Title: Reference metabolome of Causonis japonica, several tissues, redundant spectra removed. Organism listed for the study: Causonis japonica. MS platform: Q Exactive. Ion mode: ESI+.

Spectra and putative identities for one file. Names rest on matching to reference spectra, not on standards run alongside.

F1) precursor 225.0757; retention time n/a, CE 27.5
207.0652:999 = C11H11O4+ (loss of H2O)
175.0390:649 = C10H7O3+ (loss of CH6O2)
119.0494:437 = C8H7O+ (loss of C3H6O4)
147.0440:391 = C9H7O2+ (loss of C2H6O3)
91.0548:361 = C7H7+ (loss of C4H6O5)
192.0416:214 = C10H8O4+•
207.1378:73
85.0290:72
123.1170:60
81.0705:56
109.0652:51
149.0235:48 = C8H5O3+ (loss of C3H8O2)
149.0963:47
105.0701:46
107.0858:45
189.1277:45
118.0418:44
119.0857:44
121.1013:44
99.0445:43
179.0703:43 = C10H11O3+ (loss of CH2O2)
123.0807:42
Annotation: Formula C11H12O5, ion [M+H]+. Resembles Sinapic acid (COc1cc(C=CC(=O)O)cc(OC)c1O) but not peak for peak; possibly an isomer.

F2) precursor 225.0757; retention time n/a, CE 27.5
207.0652:999 = C11H11O4+ (loss of H2O)
175.0390:649 = C10H7O3+ (loss of CH6O2)
119.0494:437 = C8H7O+ (loss of C3H6O4)
147.0440:391 = C9H7O2+ (loss of C2H6O3)
91.0548:361 = C7H7+ (loss of C4H6O5)
192.0416:214 = C10H8O4+•
207.1378:73
85.0290:72
123.1170:60
81.0705:56
109.0652:51
149.0235:48 = C8H5O3+ (loss of C3H8O2)
149.0963:47
105.0701:46
107.0858:45
189.1277:45
118.0418:44
119.0857:44
121.1013:44
99.0445:43
179.0703:43 = C10H11O3+ (loss of CH2O2)
123.0807:42
Annotation: Level 3: C11H12O5 | [M+H]+ | Sinapic acid or isomer | COc1cc(C=CC(=O)O)cc(OC)c1O

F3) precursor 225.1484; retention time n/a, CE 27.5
165.0911:999 = C10H13O2+ (loss of C3H8O)
137.0961:501 = C9H13O+ (loss of C4H8O2)
207.1379:460 = C13H19O2+ (loss of H2O)
149.0961:359 = C10H13O+ (loss of C3H8O2)
165.1275:319 = C11H17O+ (loss of C2H4O2)
167.1067:308 = C10H15O2+ (loss of C3H6O)
225.1482:302 = C13H21O3+ precursor
189.1273:291 = C13H17O+ (loss of 2 H2O)
95.0860:287 = C7H11+ (loss of C6H10O3)
123.0807:237 = C8H11O+ (loss of C5H10O2)
121.1013:200 = C9H13+ (loss of C4H8O3)
119.0858:197 = C9H11+ (loss of C4H10O3)
151.0755:197 = C9H11O2+ (loss of C4H10O)
161.1326:191 = C12H17+ (loss of CH2O2 + H2O)
105.0703:167 = C8H9+ (loss of C5H12O3)
109.1016:161 = C8H13+ (loss of C5H8O3)
179.1431:155 = C12H19O+ (loss of CH2O2)
107.0858:137 = C8H11+ (loss of C5H10O3)
83.0498:121 = C5H7O+ (loss of C8H14O2)
147.1166:102 = C11H15+ (loss of C2H6O3)
81.0706:98 = C6H9+ (loss of C7H12O3)
67.0550:96 = C5H7+ (loss of C8H14O3)
Annotation: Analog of Walleminone (C=C1CC(O)C(O)C(C)C(=O)CC2C1CC2(C)C); mass difference -28.0313, -C2H4. Likely C13H20O3, observed as [M+H]+. The scaffold is a hypothesis.

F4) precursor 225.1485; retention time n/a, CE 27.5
225.1474:999 = C13H21O3+ precursor
165.0910:865 = C10H13O2+ (loss of C3H8O)
207.1378:862 = C13H19O2+ (loss of H2O)
123.0806:845 = C8H11O+ (loss of C5H10O2)
95.0860:790 = C7H11+ (loss of C6H10O3)
81.0705:783 = C6H9+ (loss of C7H12O3)
119.0858:732 = C9H11+ (loss of C4H10O3)
149.0961:721 = C10H13O+ (loss of C3H8O2)
105.0703:720 = C8H9+ (loss of C5H12O3)
109.0653:654 = C7H9O+ (loss of C6H12O2)
137.0961:643 = C9H13O+ (loss of C4H8O2)
107.0860:626 = C8H11+ (loss of C5H10O3)
121.1014:590 = C9H13+ (loss of C4H8O3)
109.1016:541 = C8H13+ (loss of C5H8O3)
167.1068:523 = C10H15O2+ (loss of C3H6O)
99.0444:516 = C5H7O2+ (loss of C8H14O)
83.0498:509 = C5H7O+ (loss of C8H14O2)
67.0551:503 = C5H7+ (loss of C8H14O3)
189.1275:500 = C13H17O+ (loss of 2 H2O)
133.1012:498 = C10H13+ (loss of C3H8O3)
95.0498:481 = C6H7O+ (loss of C7H14O2)
93.0705:456 = C7H9+ (loss of C6H12O3)
Annotation: Level 3: related to the [M+H]+ ion of Walleminone, C=C1CC(O)C(O)C(C)C(=O)CC2C1CC2(C)C, with -C2H4 (-28.0313 Da). So [M+H]+ of C13H20O3. The scaffold is a hypothesis.

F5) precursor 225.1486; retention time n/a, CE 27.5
69.0343:999 = C4H5O+ (loss of C9H16O2)
207.1382:675 = C13H19O2+ (loss of H2O)
105.0704:630 = C8H9+ (loss of C5H12O3)
133.1014:570 = C10H13+ (loss of C3H8O3)
137.0963:558 = C9H13O+ (loss of C4H8O2)
189.1274:496 = C13H17O+ (loss of 2 H2O)
81.0706:480 = C6H9+ (loss of C7H12O3)
149.0964:470 = C10H13O+ (loss of C3H8O2)
119.0859:452 = C9H11+ (loss of C4H10O3)
147.1170:436 = C11H15+ (loss of C2H6O3)
109.0652:418 = C7H9O+ (loss of C6H12O2)
121.1015:378 = C9H13+ (loss of C4H8O3)
95.0861:367 = C7H11+ (loss of C6H10O3)
67.0551:334 = C5H7+ (loss of C8H14O3)
225.1483:329 = C13H21O3+ precursor
107.0860:297 = C8H11+ (loss of C5H10O3)
123.0807:281 = C8H11O+ (loss of C5H10O2)
161.1328:278 = C12H17+ (loss of CH2O2 + H2O)
93.0705:276 = C7H9+ (loss of C6H12O3)
163.1120:238 = C11H15O+ (loss of C2H6O2)
95.0498:228 = C6H7O+ (loss of C7H14O2)
99.0446:207 = C5H7O2+ (loss of C8H14O)
Annotation: Likely formula C13H20O3 ([M+H]+, ion C13H21O3+).

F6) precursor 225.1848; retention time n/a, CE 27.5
225.1846:999 = C14H25O2+ precursor
81.0706:834 = C6H9+ (loss of C8H16O2)
95.0861:518 = C7H11+ (loss of C7H14O2)
93.0704:449 = C7H9+ (loss of C7H16O2)
85.0654:436 = C5H9O+ (loss of C9H16O)
121.1014:410 = C9H13+ (loss of C5H12O2)
109.1015:381 = C8H13+ (loss of C6H12O2)
107.0859:324 = C8H11+ (loss of C6H14O2)
111.0808:253 = C7H11O+ (loss of C7H14O)
69.0707:236 = C5H9+ (loss of C9H16O2)
149.1325:230 = C11H17+ (loss of C3H8O2)
67.0550:224 = C5H7+ (loss of C9H18O2)
79.0549:206 = C6H7+ (loss of C8H18O2)
123.1171:202 = C9H15+ (loss of C5H10O2)
71.0500:190 = C4H7O+ (loss of C10H18O)
99.0809:172 = C6H11O+ (loss of C8H14O)
105.0703:163 = C8H9+ (loss of C6H16O2)
101.0602:156 = C5H9O2+ (loss of C9H16)
133.1012:156
119.0858:145 = C9H11+ (loss of C5H14O2)
55.0550:144 = C4H7+ (loss of C10H18O2)
83.0862:127 = C6H11+ (loss of C8H14O2)
Annotation: The ion is C14H25O2+.

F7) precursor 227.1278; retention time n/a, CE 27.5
227.1277:999 = C12H19O4+ precursor
163.1117:670 = C11H15O+ (loss of CH2O2 + H2O)
135.1168:474 = C10H15+ (loss of C2H4O4)
95.0861:426 = C7H11+ (loss of C5H8O4)
93.0704:323 = C7H9+ (loss of C5H10O4)
145.1012:259 = C11H13+ (loss of CH6O4)
107.0859:250 = C8H11+ (loss of C4H8O4)
79.0549:241 = C6H7+ (loss of C6H12O4)
81.0706:200 = C6H9+ (loss of C6H10O4)
67.0551:158 = C5H7+ (loss of C7H12O4)
181.1224:150 = C11H17O2+ (loss of CH2O2)
121.1014:129 = C9H13+ (loss of C3H6O4)
55.0551:112 = C4H7+ (loss of C8H12O4)
83.0862:107 = C6H11+ (loss of C6H8O4)
119.0857:86 = C9H11+ (loss of C3H8O4)
107.0494:83 = C7H7O+ (loss of C5H12O3)
91.0547:81 = C7H7+ (loss of C5H12O4)
105.0701:80 = C8H9+ (loss of C4H10O4)
69.0707:78 = C5H9+ (loss of C7H10O4)
95.0497:69 = C6H7O+ (loss of C6H12O3)
117.0701:68 = C9H9+ (loss of C3H10O4)
121.0651:68 = C8H9O+ (loss of C4H10O3)
Annotation: Likely formula C12H18O4 ([M+H]+, ion C12H19O4+).

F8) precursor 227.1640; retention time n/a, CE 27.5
95.0497:999 = C6H7O+ (loss of C7H16O2)
227.1641:831 = C13H23O3+ precursor
133.1013:460 = C10H13+ (loss of C3H10O3)
153.0911:422 = C9H13O2+ (loss of C4H10O)
99.0810:382 = C6H11O+ (loss of C7H12O2)
209.1535:367 = C13H21O2+ (loss of H2O)
107.0859:325 = C8H11+ (loss of C5H12O3)
91.0548:293 = C7H7+ (loss of C6H16O3)
121.1015:270 = C9H13+ (loss of C4H10O3)
93.0704:240 = C7H9+ (loss of C6H14O3)
191.1433:232 = C13H19O+ (loss of 2 H2O)
97.0653:230 = C6H9O+ (loss of C7H14O2)
69.0707:229 = C5H9+ (loss of C8H14O3)
127.0755:222 = C7H11O2+ (loss of C6H12O)
173.1327:217 = C13H17+ (loss of 3 H2O)
71.0500:215 = C4H7O+ (loss of C9H16O2)
81.0706:213 = C6H9+ (loss of C7H14O3)
149.1324:189 = C11H17+ (loss of C2H6O3)
99.0446:178 = C5H7O2+ (loss of C8H16O)
95.0861:177 = C7H11+ (loss of C6H12O3)
139.1119:170 = C9H15O+ (loss of C4H8O2)
171.1015:164 = C9H15O3+ (loss of C4H8)
Annotation: Likely formula C13H22O3 ([M+H]+, ion C13H23O3+).

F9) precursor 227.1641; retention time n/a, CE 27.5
95.0497:999 = C6H7O+ (loss of C7H16O2)
227.1633:483 = C13H23O3+ precursor
153.0910:336 = C9H13O2+ (loss of C4H10O)
133.1013:335 = C10H13+ (loss of C3H10O3)
209.1530:295
93.0704:260 = C7H9+ (loss of C6H14O3)
107.0860:246 = C8H11+ (loss of C5H12O3)
121.1015:238 = C9H13+ (loss of C4H10O3)
99.0446:236 = C5H7O2+ (loss of C8H16O)
99.0809:213 = C6H11O+ (loss of C7H12O2)
97.0652:212 = C6H9O+ (loss of C7H14O2)
95.0861:205 = C7H11+ (loss of C6H12O3)
71.0500:200 = C4H7O+ (loss of C9H16O2)
81.0706:195 = C6H9+ (loss of C7H14O3)
109.0652:195 = C7H9O+ (loss of C6H14O2)
173.1327:177 = C13H17+ (loss of 3 H2O)
191.1427:171 = C13H19O+ (loss of 2 H2O)
55.0551:151 = C4H7+ (loss of C9H16O3)
109.1015:138 = C8H13+ (loss of C5H10O3)
67.0551:137 = C5H7+ (loss of C8H16O3)
69.0707:137 = C5H9+ (loss of C8H14O3)
127.0755:128 = C7H11O2+ (loss of C6H12O)
Annotation: Likely formula C13H22O3 ([M+H]+, ion C13H23O3+).

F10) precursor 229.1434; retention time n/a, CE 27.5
109.1015:999 = C8H13+ (loss of C4H8O4)
127.1119:321 = C8H15O+ (loss of C4H6O3)
67.0550:178 = C5H7+ (loss of C7H14O4)
173.1176:153 = C9H17O3+ (loss of C3H4O)
179.1067:141 = C11H15O2+ (loss of CH6O2)
197.1174:121 = C11H17O3+ (loss of CH4O)
123.1170:105 = C9H15+ (loss of C3H6O4)
69.0706:82 = C5H9+ (loss of C7H12O4)
137.0961:81 = C9H13O+ (loss of C3H8O3)
95.0496:71 = C6H7O+ (loss of C6H14O3)
133.1013:65 = C10H13+ (loss of C2H8O4)
119.0857:59 = C9H11+ (loss of C3H10O4)
81.0705:58 = C6H9+ (loss of C6H12O4)
95.0861:58 = C7H11+ (loss of C5H10O4)
161.0960:56 = C11H13O+ (loss of CH8O3)
229.1436:44 = C12H21O4+ precursor
105.0702:34
93.0704:33
91.0547:31
Annotation: Likely formula C12H20O4 ([M+H]+, ion C12H21O4+). Class: Keto acids and derivatives.

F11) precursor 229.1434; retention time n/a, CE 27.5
67.0550:999 = C5H7+ (loss of C7H14O4)
109.1015:891 = C8H13+ (loss of C4H8O4)
229.1426:428 = C12H21O4+ precursor
173.1174:336 = C9H17O3+ (loss of C3H4O)
57.0344:198 = C3H5O+ (loss of C9H16O3)
81.0707:168 = C6H9+ (loss of C6H12O4)
119.0856:79 = C9H11+ (loss of C3H10O4)
55.0551:75 = C4H7+ (loss of C8H14O4)
95.0861:68 = C7H11+ (loss of C5H10O4)
137.0961:64 = C9H13O+ (loss of C3H8O3)
83.0863:63 = C6H11+ (loss of C6H10O4)
91.0550:59 = C7H7+ (loss of C5H14O4)
59.0497:57 = C3H7O+ (loss of C9H14O3)
155.1060:47
71.0496:45 = C4H7O+ (loss of C8H14O3)
93.0701:40 = C7H9+ (loss of C5H12O4)
69.0704:36
111.0804:34
Annotation: Likely formula C12H20O4 ([M+H]+, ion C12H21O4+).

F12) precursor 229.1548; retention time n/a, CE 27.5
229.1548:999 = C11H21N2O3+ precursor
70.0659:317 = C4H8N+ (loss of C7H13NO3)
142.0864:285 = C7H12NO2+ (loss of C4H9NO)
119.0191:160
61.0293:68 = C2H5O2+ (loss of C9H16N2O)
60.0816:67 = C3H10N+ (loss of C8H11NO3)
137.0297:53
58.0660:50 = C3H8N+ (loss of C8H13NO3)
56.9657:45
187.0084:39
114.0552:38 = C5H8NO2+ (loss of C6H13NO)
124.0760:36 = C7H10NO+ (loss of C4H11NO2)
215.0039:36
85.0291:25 = C4H5O2+ (loss of C7H16N2O)
57.0344:24 = C3H5O+ (loss of C8H16N2O2)
98.9758:19
114.0915:19 = C6H12NO+ (loss of C5H9NO2)
116.0707:17 = C5H10NO2+ (loss of C6H11NO)
116.9862:17
101.0089:16
133.0346:16
168.9984:16
Annotation: The ion is C11H21N2O3+. Class: Carboxylic acids and derivatives.
Structure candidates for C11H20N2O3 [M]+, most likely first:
  30% Tmap, CC(C(=O)N1CCCC1C(=O)[O-])[N+](C)(C)C
  70% other

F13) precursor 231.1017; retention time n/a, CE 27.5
185.0963:999 = C13H13O+ (loss of CH2O2)
213.0911:723 = C14H13O2+ (loss of H2O)
142.0779:483 = C11H10+•
157.1013:481 = C12H13+ (loss of C2H2O3)
231.1018:470 = C14H15O3+ precursor
129.0702:246 = C10H9+ (loss of C4H6O3)
143.0857:246 = C11H11+ (loss of C3H4O3)
185.1321:240
105.0703:239 = C8H9+ (loss of C6H6O3)
187.1118:200 = C13H15O+ (loss of CO2)
131.0857:186 = C10H11+ (loss of C4H4O3)
79.0549:178 = C6H7+ (loss of C8H8O3)
91.0549:165 = C7H7+ (loss of C7H8O3)
69.0343:154
170.0728:154 = C12H10O+•
145.1013:152 = C11H13+ (loss of C3H2O3)
119.0495:142
159.0805:142 = C11H11O+ (loss of C3H4O2)
159.1170:139 = C12H15+ (loss of C2O3)
171.0806:136 = C12H11O+ (loss of C2H4O2)
128.0621:133 = C10H8+•
81.0706:130 = C6H9+ (loss of C8H6O3)
Annotation: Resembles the [M+H-2H2O]+ spectrum of a known compound (C=C1C(=O)OC2C1CCC(C)C(CCC(=O)O)C2(C)O, m/z 247.1329); the precursor differs by -CH4. That gives C14H15O3+. The formula is firmer than the structure.

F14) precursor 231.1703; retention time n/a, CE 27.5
72.0815:999 = C4H10N+ (loss of C7H13NO3)
55.0551:110 = C4H7+ (loss of C7H16N2O3)
185.1326:74
86.0970:57 = C5H12N+ (loss of C6H11NO3)
231.1717:51 = C11H23N2O3+ precursor
208.0311:46
143.0856:43
132.1020:41 = C6H14NO2+ (loss of C5H9NO)
131.0855:36
145.1011:36
105.0703:34
157.1013:31
Annotation: Likely formula C11H22N2O3 ([M+H]+, ion C11H23N2O3+).
Structure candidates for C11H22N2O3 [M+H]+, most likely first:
  8% Valylleucine, CC(C)CC(NC(=O)C(N)C(C)C)C(=O)O
  5% ValylIsoleucine, CCC(C)C(NC(=O)C(N)C(C)C)C(=O)O
  87% other

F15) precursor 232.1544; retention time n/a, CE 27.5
85.0291:999 = C4H5O2+ (loss of C7H17NO2)
232.1545:321 = C11H22NO4+ precursor
173.0810:107 = C8H13O4+ (loss of C3H9N)
60.0816:70 = C3H10N+ (loss of C8H12O4)
Annotation: CAR 4:0, C11H22NO4, [M]+ (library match).

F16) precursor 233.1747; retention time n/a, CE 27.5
109.1016:999 = C8H13+ (loss of C4H12O4)
127.1119:767 = C8H15O+ (loss of C4H10O3)
69.0707:409 = C5H9+ (loss of C7H16O4)
67.0551:338 = C5H7+ (loss of C7H18O4)
57.0708:259 = C4H9+ (loss of C8H16O4)
81.0706:182 = C6H9+ (loss of C6H16O4)
57.0344:176 = C3H5O+ (loss of C9H20O3)
119.0857:152 = C9H11+ (loss of C3H14O4)
97.1017:149 = C7H13+ (loss of C5H12O4)
55.0551:143 = C4H7+ (loss of C8H18O4)
105.0702:135 = C8H9+ (loss of C4H16O4)
145.1009:125 = C11H13+ (loss of CH12O4)
147.1169:119 = C11H15+ (loss of CH10O4)
159.1172:118
83.0862:111 = C6H11+ (loss of C6H14O4)
71.0500:107 = C4H7O+ (loss of C8H18O3)
131.0857:104 = C10H11+ (loss of C2H14O4)
191.0342:99
93.0704:98 = C7H9+ (loss of C5H16O4)
107.0859:88 = C8H11+ (loss of C4H14O4)
95.0860:86 = C7H11+ (loss of C5H14O4)
133.1013:76 = C10H13+ (loss of C2H12O4)
Annotation: Likely formula C12H24O4 ([M+H]+, ion C12H25O4+).

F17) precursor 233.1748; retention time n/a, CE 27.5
119.0859:999 = C9H11+ (loss of C3H14O4)
81.0706:640 = C6H9+ (loss of C6H16O4)
95.0861:601 = C7H11+ (loss of C5H14O4)
105.0704:584 = C8H9+ (loss of C4H16O4)
93.0705:577 = C7H9+ (loss of C5H16O4)
91.0548:466 = C7H7+ (loss of C5H18O4)
145.1013:443 = C11H13+ (loss of CH12O4)
159.1171:387
133.1013:364 = C10H13+ (loss of C2H12O4)
161.1329:351 = C12H17+ (loss of H8O4)
79.0550:338 = C6H7+ (loss of C6H18O4)
131.0856:329 = C10H11+ (loss of C2H14O4)
67.0551:321 = C5H7+ (loss of C7H18O4)
173.0963:301
107.0860:297 = C8H11+ (loss of C4H14O4)
121.1014:280 = C9H13+ (loss of C3H12O4)
215.1433:262
187.1483:228
163.1118:223 = C11H15O+ (loss of CH10O3)
173.1328:223
69.0707:216 = C5H9+ (loss of C7H16O4)
95.0498:212 = C6H7O+ (loss of C6H18O3)
Annotation: Likely formula C12H24O4 ([M+H]+, ion C12H25O4+).

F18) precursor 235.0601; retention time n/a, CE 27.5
189.0546:999 = C11H9O3+ (loss of CH2O2)
161.0598:732 = C10H9O2+ (loss of C2H2O3)
143.0492:468 = C10H7O+ (loss of C2H4O4)
235.0600:388 = C12H11O5+ precursor
115.0545:299 = C9H7+ (loss of C3H4O5)
147.0441:231 = C9H7O2+ (loss of C3H4O3)
57.0708:219
179.1068:136
171.0441:128 = C11H7O2+ (loss of CH2O2 + H2O)
175.0390:100 = C10H7O3+ (loss of C2H4O2)
217.0491:87
105.0703:81 = C8H9+ (loss of C4H2O5)
119.0857:57 = C9H11+ (loss of C3O5)
95.0860:56
81.0707:52
133.0647:49 = C9H9O+ (loss of C3H2O4)
91.0548:45 = C7H7+ (loss of C5H4O5)
107.0860:43
165.0548:38
56.9655:36
133.1012:36
67.0548:35
Annotation: The ion is C12H11O5+.

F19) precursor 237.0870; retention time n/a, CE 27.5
146.0601:999 = C9H8NO+ (loss of C2H5NO3)
120.0810:399 = C8H10N+ (loss of C3H3NO4)
166.0864:286 = C9H12NO2+ (loss of C2HNO2)
191.0819:136 = C10H11N2O2+ (loss of CH2O2)
174.0552:131 = C10H8NO2+ (loss of CH5NO2)
237.0890:117 = C11H13N2O4+ precursor
136.0759:111 = C8H10NO+ (loss of C3H3NO3)
130.0652:99 = C9H8N+ (loss of C2H5NO4)
118.0655:93 = C8H8N+ (loss of C3H5NO4)
148.0392:87 = C8H6NO2+ (loss of C3H7NO2)
157.0764:71 = C10H9N2+ (loss of CH4O4)
192.0657:62 = C10H10NO3+ (loss of CH3NO)
203.0817:60
220.0604:49 = C11H10NO4+ (loss of NH3)
81.0705:48 = C6H9+ (loss of C5H4N2O4)
128.0494:44 = C9H6N+ (loss of C2H7NO4)
94.0658:43 = C6H8N+ (loss of C5H5NO4)
95.0862:39
74.0244:38
173.0716:38
83.0498:37
164.0706:36
Annotation: Level 4: C11H12N2O4 | [M+H]+.

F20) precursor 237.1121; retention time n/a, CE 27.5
148.0519:999 = C9H8O2+•
131.0493:955 = C9H7O+ (loss of C4H10O3)
163.0754:717 = C10H11O2+ (loss of C3H6O2)
103.0546:375 = C8H7+ (loss of C5H10O4)
105.0703:191 = C8H9+ (loss of C5H8O4)
161.0597:187 = C10H9O2+ (loss of C3H8O2)
130.0415:142 = C9H6O+•
107.0860:133 = C8H11+ (loss of C5H6O4)
81.0705:122 = C6H9+ (loss of C7H8O4)
57.0344:119 = C3H5O+ (loss of C10H12O3)
93.0705:114 = C7H9+ (loss of C6H8O4)
162.0678:109 = C10H10O2+•
79.0549:95 = C6H7+ (loss of C7H10O4)
95.0861:94 = C7H11+ (loss of C6H6O4)
91.0547:93 = C7H7+ (loss of C6H10O4)
67.0551:86 = C5H7+ (loss of C8H10O4)
133.1013:77 = C10H13+ (loss of C3H4O4)
119.0856:74 = C9H11+ (loss of C4H6O4)
131.0854:69 = C10H11+ (loss of C3H6O4)
159.1166:69 = C12H15+ (loss of CH2O4)
133.0649:67 = C9H9O+ (loss of C4H8O3)
55.0550:66 = C4H7+ (loss of C9H10O4)
Annotation: The ion is C13H17O4+.

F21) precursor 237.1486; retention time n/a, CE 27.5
237.1483:999 = C14H21O3+ precursor
93.0705:362 = C7H9+ (loss of C7H12O3)
107.0859:357 = C8H11+ (loss of C6H10O3)
161.0964:303 = C11H13O+ (loss of C3H8O2)
149.0961:289 = C10H13O+ (loss of C4H8O2)
105.0703:277 = C8H9+ (loss of C6H12O3)
119.0858:273 = C9H11+ (loss of C5H10O3)
121.0651:246 = C8H9O+ (loss of C6H12O2)
133.1013:231 = C10H13+ (loss of C4H8O3)
135.0806:227 = C9H11O+ (loss of C5H10O2)
55.0551:213 = C4H7+ (loss of C10H14O3)
95.0861:192 = C7H11+ (loss of C7H10O3)
121.1014:188 = C9H13+ (loss of C5H8O3)
91.0548:187 = C7H7+ (loss of C7H14O3)
83.0498:184 = C5H7O+ (loss of C9H14O2)
153.0911:179 = C9H13O2+ (loss of C5H8O)
81.0705:178 = C6H9+ (loss of C8H12O3)
159.1167:167 = C12H15+ (loss of C2H6O3)
69.0707:160 = C5H9+ (loss of C9H12O3)
109.1016:159 = C8H13+ (loss of C6H8O3)
109.0652:158 = C7H9O+ (loss of C7H12O2)
219.1379:153 = C14H19O2+ (loss of H2O)
Annotation: The ion is C14H21O3+.

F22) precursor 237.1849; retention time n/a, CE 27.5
81.0706:999 = C6H9+ (loss of C9H16O2)
93.0705:900 = C7H9+ (loss of C8H16O2)
151.1119:590 = C10H15O+ (loss of C5H10O)
95.0861:544 = C7H11+ (loss of C8H14O2)
133.1014:523 = C10H13+ (loss of C5H12O2)
237.1850:461 = C15H25O2+ precursor
107.0860:459 = C8H11+ (loss of C7H14O2)
123.1171:435 = C9H15+ (loss of C6H10O2)
71.0499:431 = C4H7O+ (loss of C11H18O)
105.0703:396 = C8H9+ (loss of C7H16O2)
127.1118:340 = C8H15O+ (loss of C7H10O)
219.1744:323 = C15H23O+ (loss of H2O)
109.1016:302 = C8H13+ (loss of C7H12O2)
67.0551:297 = C5H7+ (loss of C10H18O2)
121.1015:277 = C9H13+ (loss of C6H12O2)
119.0858:268 = C9H11+ (loss of C6H14O2)
79.0549:266 = C6H7+ (loss of C9H18O2)
145.1013:239
109.0651:231 = C7H9O+ (loss of C8H16O)
69.0343:212 = C4H5O+ (loss of C11H20O)
135.1169:208 = C10H15+ (loss of C5H10O2)
69.0707:206 = C5H9+ (loss of C10H16O2)
Annotation: The ion is C15H25O2+.

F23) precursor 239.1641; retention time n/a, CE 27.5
221.1535:999 = C14H21O2+ (loss of H2O)
95.0497:996 = C6H7O+ (loss of C8H16O2)
81.0706:863 = C6H9+ (loss of C8H14O3)
67.0551:685 = C5H7+ (loss of C9H16O3)
179.1427:653 = C12H19O+ (loss of C2H4O2)
93.0705:597 = C7H9+ (loss of C7H14O3)
97.0653:596 = C6H9O+ (loss of C8H14O2)
105.0703:594 = C8H9+ (loss of C6H14O3)
95.0861:582 = C7H11+ (loss of C7H12O3)
91.0547:579 = C7H7+ (loss of C7H16O3)
71.0499:480 = C4H7O+ (loss of C10H16O2)
119.0858:460 = C9H11+ (loss of C5H12O3)
133.0649:430
107.0860:403 = C8H11+ (loss of C6H12O3)
79.0549:399 = C6H7+ (loss of C8H16O3)
107.0496:394 = C7H7O+ (loss of C7H16O2)
69.0705:381 = C5H9+ (loss of C9H14O3)
55.0550:354 = C4H7+ (loss of C10H16O3)
109.1015:331 = C8H13+ (loss of C6H10O3)
83.0861:300 = C6H11+ (loss of C8H12O3)
117.0702:268 = C9H9+ (loss of C5H14O3)
185.1326:234 = C14H17+ (loss of 3 H2O)
Annotation: The ion is C14H23O3+.

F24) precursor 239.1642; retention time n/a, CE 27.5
221.1537:999 = C14H21O2+ (loss of H2O)
81.0342:668 = C5H5O+ (loss of C9H18O2)
81.0706:394 = C6H9+ (loss of C8H14O3)
67.0551:388 = C5H7+ (loss of C9H16O3)
239.1626:377 = C14H23O3+ precursor
69.0707:374 = C5H9+ (loss of C9H14O3)
83.0498:343 = C5H7O+ (loss of C9H16O2)
79.0550:342 = C6H7+ (loss of C8H16O3)
93.0705:324 = C7H9+ (loss of C7H14O3)
95.0861:316 = C7H11+ (loss of C7H12O3)
55.0551:286 = C4H7+ (loss of C10H16O3)
91.0548:283 = C7H7+ (loss of C7H16O3)
119.0860:220 = C9H11+ (loss of C5H12O3)
109.1016:167 = C8H13+ (loss of C6H10O3)
107.0860:165 = C8H11+ (loss of C6H12O3)
105.0703:164 = C8H9+ (loss of C6H14O3)
95.0497:152 = C6H7O+ (loss of C8H16O2)
121.0652:149
109.0651:117 = C7H9O+ (loss of C7H14O2)
185.1327:114 = C14H17+ (loss of 3 H2O)
83.0863:111 = C6H11+ (loss of C8H12O3)
121.1013:106 = C9H13+ (loss of C5H10O3)
Annotation: Level 3: related to FA 18:3;O, with -C4H8 (-56.0626 Da). Likely C14H22O3, observed as [M+H]+. Probably C4H8 fewer (shorter chain); the site is not known. The scaffold is a hypothesis.

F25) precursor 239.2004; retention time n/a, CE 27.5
81.0706:999 = C6H9+ (loss of C9H18O2)
135.1169:869 = C10H15+ (loss of C5H12O2)
95.0861:837 = C7H11+ (loss of C8H16O2)
221.1900:760 = C15H25O+ (loss of H2O)
203.1797:705 = C15H23+ (loss of 2 H2O)
239.2003:646 = C15H27O2+ precursor
107.0859:607 = C8H11+ (loss of C7H16O2)
69.0707:581 = C5H9+ (loss of C10H18O2)
119.0857:500 = C9H11+ (loss of C6H16O2)
109.1016:481 = C8H13+ (loss of C7H14O2)
93.0704:471 = C7H9+ (loss of C8H18O2)
111.1172:353 = C8H15+ (loss of C7H12O2)
123.1172:327 = C9H15+ (loss of C6H12O2)
133.1013:316
137.1326:281 = C10H17+ (loss of C5H10O2)
149.1324:279 = C11H17+ (loss of C4H10O2)
105.0703:272 = C8H9+ (loss of C7H18O2)
55.0551:269 = C4H7+ (loss of C11H20O2)
147.1169:257
67.0551:256 = C5H7+ (loss of C10H20O2)
121.1014:246 = C9H13+ (loss of C6H14O2)
83.0863:231 = C6H11+ (loss of C9H16O2)
Annotation: Likely formula C15H26O2 ([M+H]+, ion C15H27O2+).
